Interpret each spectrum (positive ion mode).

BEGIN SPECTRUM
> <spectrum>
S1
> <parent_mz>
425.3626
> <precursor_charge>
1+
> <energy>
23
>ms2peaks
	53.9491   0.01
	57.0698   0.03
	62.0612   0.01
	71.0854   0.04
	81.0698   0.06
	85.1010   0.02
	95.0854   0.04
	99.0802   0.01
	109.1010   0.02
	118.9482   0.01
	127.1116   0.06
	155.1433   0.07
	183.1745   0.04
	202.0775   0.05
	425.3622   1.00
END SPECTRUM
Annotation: Ion formula C26H49O4+; adduct and structure open. May be an in-source fragment. Retention time: 9.8 min.
Peaks:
57.0698 = C4H9+
71.0854 = C5H11+
81.0698 = C6H9+
85.1010 = C6H13+
95.0854 = C7H11+
99.0802 = C6H11O+
109.1010 = C8H13+
127.1116 = C8H15O+
155.1433 = C10H19O+
183.1745 = C12H23O+
425.3622 = C26H49O4+ precursor

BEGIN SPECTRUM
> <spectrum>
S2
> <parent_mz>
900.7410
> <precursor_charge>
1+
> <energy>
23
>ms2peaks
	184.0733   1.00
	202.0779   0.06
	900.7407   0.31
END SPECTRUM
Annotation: [M+H]+ of PC 44:1, C52H102NO8P (rule-based lipid annotation). Retention time: 9.8 min.
Peaks:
184.0733 = C5H15NO4P+
900.7407 = C52H103NO8P+ precursor

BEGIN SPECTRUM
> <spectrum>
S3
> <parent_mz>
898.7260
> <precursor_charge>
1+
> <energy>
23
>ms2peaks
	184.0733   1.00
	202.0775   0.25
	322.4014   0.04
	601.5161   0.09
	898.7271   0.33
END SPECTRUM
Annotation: Level 3: PC 44:2 | C52H100NO8P | [M+H]+. Retention time: 9.8 min.
Peaks:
184.0733 = C5H15NO4P+
898.7271 = C52H101NO8P+ precursor

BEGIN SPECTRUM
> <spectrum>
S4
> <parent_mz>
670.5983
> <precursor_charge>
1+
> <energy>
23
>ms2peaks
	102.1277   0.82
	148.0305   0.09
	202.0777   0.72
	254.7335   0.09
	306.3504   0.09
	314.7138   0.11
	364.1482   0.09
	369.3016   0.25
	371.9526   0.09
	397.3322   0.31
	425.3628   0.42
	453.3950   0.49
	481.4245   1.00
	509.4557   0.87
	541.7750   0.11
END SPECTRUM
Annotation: Ion formula C40H80NO6+; adduct and structure open. Likely class: Glycerolipids. Retention time: 9.8 min.
Peaks:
425.3628 = C26H49O4+
481.4245 = C30H57O4+ loss of C10H23NO2
509.4557 = C32H61O4+ loss of C8H19NO2

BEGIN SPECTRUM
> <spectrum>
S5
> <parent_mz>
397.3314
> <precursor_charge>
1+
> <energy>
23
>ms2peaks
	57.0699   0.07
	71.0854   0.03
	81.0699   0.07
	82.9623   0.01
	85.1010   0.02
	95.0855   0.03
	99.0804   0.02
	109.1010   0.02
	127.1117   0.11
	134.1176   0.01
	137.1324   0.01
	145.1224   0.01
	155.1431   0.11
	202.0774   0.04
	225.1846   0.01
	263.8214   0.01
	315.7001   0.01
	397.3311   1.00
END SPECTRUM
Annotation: Ion formula C24H45O4+; adduct and structure open. Likely class: Fatty Acyls. May be an in-source fragment. Retention time: 9.9 min.
Peaks:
57.0699 = C4H9+
71.0854 = C5H11+
81.0699 = C6H9+
85.1010 = C6H13+
95.0855 = C7H11+
99.0804 = C6H11O+
109.1010 = C8H13+
127.1117 = C8H15O+
137.1324 = C10H17+
145.1224 = C8H17O2+
155.1431 = C10H19O+
225.1846 = C14H25O2+ loss of C10H20O2
397.3311 = C24H45O4+ precursor

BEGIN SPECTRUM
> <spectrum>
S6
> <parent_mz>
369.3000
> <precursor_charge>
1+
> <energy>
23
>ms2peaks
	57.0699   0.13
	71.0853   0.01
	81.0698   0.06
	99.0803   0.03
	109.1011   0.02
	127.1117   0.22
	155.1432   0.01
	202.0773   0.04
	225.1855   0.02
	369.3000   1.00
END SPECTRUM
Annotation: Ion formula C22H41O4+; adduct and structure open. Likely class: Fatty Acyls. May be an in-source fragment. Retention time: 9.9 min.
Peaks:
57.0699 = C4H9+
71.0853 = C5H11+
81.0698 = C6H9+
99.0803 = C6H11O+
109.1011 = C8H13+
127.1117 = C8H15O+
155.1432 = C10H19O+
225.1855 = C14H25O2+ loss of C8H16O2
369.3000 = C22H41O4+ precursor

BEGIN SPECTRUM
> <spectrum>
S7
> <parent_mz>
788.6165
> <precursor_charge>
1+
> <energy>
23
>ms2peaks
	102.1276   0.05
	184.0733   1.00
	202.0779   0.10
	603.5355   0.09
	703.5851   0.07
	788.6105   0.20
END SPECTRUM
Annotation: PC 36:1, C44H86NO8P, [M+H]+; phosphatidylcholine by its class-specific fragments. Retention time: 9.9 min.
Peaks:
102.1276 = C6H16N+
184.0733 = C5H15NO4P+
603.5355 = C39H71O4+ loss of C5H16NO4P
788.6105 = C44H87NO8P+ precursor

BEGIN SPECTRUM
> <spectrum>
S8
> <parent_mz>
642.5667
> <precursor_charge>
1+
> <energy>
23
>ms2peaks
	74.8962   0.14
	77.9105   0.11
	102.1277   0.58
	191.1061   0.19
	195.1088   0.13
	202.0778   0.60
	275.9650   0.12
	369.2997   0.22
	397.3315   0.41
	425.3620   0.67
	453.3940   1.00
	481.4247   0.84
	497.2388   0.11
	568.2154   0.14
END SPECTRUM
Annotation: Ion formula C38H76NO6+; adduct and structure open. Likely class: Glycerolipids. Retention time: 9.9 min.
Peaks:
191.1061 = C12H15O2+
369.2997 = C22H41O4+
397.3315 = C24H45O4+
425.3620 = C26H49O4+
453.3940 = C28H53O4+ loss of C10H23NO2
481.4247 = C30H57O4+ loss of C8H19NO2

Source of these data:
Sample origin: Homo sapiens
Acquired on: Thermo Orbitrap Exploris 240
Run details: treatment: HCMV infection (TB40/E-GFP); time: 48 hours post infection; material: cultured fibroblast cells; strain: HFF-hTERT fibroblasts; chromatography: Reversed phase; Phenomenex Kinetex C18 (100 x 2.1mm,2.6um)
Study: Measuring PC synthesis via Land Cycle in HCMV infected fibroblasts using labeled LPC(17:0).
